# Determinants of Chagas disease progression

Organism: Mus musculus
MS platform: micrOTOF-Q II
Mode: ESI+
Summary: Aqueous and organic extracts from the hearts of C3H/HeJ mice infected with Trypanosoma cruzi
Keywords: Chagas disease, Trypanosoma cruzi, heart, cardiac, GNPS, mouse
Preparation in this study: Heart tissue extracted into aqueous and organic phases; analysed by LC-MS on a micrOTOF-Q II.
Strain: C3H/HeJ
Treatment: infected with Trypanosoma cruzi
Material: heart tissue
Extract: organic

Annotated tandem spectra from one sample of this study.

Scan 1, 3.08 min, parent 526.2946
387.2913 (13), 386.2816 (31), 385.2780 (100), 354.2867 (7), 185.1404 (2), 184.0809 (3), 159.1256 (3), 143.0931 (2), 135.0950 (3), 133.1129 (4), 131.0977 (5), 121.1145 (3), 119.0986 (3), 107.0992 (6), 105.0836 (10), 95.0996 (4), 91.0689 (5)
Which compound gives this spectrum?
Peaks explained: 387.2913 C25H39O3+, 385.2780 C25H37O3+. Level 3: LPE 22:6 | C27H44NO7P | [M+H]+.

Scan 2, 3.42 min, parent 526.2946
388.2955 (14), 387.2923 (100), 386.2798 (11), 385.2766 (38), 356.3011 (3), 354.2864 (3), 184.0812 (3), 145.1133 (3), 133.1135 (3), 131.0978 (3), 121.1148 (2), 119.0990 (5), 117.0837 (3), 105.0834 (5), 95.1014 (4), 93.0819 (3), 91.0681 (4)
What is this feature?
[M+H]+ of LPE 22:6, C27H44NO7P (rule-based lipid annotation). Double-bond position and branching are not determined.

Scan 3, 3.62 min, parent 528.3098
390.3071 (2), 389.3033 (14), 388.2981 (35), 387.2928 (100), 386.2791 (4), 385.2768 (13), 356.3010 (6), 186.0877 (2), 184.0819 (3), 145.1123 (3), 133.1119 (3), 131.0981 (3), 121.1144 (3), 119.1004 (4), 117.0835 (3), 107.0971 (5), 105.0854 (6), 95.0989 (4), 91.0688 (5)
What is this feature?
Main product ions: 387.2928 C25H39O3+, 385.2768 C25H37O3+. Level 3: LPE 22:5 | C27H46NO7P | [M+H]+. The chain is known only by its carbons and double bonds.

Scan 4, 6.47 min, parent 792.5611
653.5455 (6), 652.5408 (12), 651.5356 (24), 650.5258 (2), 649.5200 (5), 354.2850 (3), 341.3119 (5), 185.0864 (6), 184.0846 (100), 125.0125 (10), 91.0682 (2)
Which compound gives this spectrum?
[M+H]+ of PE 40:6, C45H78NO8P.

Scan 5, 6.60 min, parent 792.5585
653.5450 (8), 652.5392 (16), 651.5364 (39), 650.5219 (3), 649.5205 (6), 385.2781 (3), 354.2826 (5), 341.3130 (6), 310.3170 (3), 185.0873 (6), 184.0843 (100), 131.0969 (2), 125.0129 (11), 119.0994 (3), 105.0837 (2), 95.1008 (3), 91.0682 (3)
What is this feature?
[M+H]+ of PE 40:6, C45H78NO8P (rule-based lipid annotation).

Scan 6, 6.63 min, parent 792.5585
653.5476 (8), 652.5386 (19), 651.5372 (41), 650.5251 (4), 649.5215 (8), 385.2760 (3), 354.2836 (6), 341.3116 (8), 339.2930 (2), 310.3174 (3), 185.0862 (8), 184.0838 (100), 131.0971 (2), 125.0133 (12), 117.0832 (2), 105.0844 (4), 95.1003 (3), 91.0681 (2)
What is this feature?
Peaks explained: 650.5251 C39H73NO4P+, 354.2836 C24H36NO+. PE 40:6, C45H78NO8P, [M+H]+; phosphatidylethanolamine by its class-specific fragments.

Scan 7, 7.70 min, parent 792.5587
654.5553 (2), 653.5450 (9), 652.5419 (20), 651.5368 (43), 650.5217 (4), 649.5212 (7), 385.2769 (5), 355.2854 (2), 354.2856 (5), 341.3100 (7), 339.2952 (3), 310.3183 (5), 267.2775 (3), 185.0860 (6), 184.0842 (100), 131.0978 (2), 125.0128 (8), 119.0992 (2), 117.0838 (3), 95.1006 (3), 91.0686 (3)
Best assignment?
Fragments are those of a phosphatidylethanolamine. Mass fits PE 40:6, C45H78NO8P, as [M+H]+.

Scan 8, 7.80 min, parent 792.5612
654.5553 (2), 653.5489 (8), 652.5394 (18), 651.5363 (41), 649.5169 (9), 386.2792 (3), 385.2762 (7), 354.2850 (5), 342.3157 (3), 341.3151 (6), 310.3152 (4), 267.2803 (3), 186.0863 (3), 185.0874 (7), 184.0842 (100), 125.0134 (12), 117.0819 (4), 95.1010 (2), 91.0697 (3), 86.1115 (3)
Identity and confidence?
Level 3: PE 40:6 | C45H78NO8P | [M+H]+.
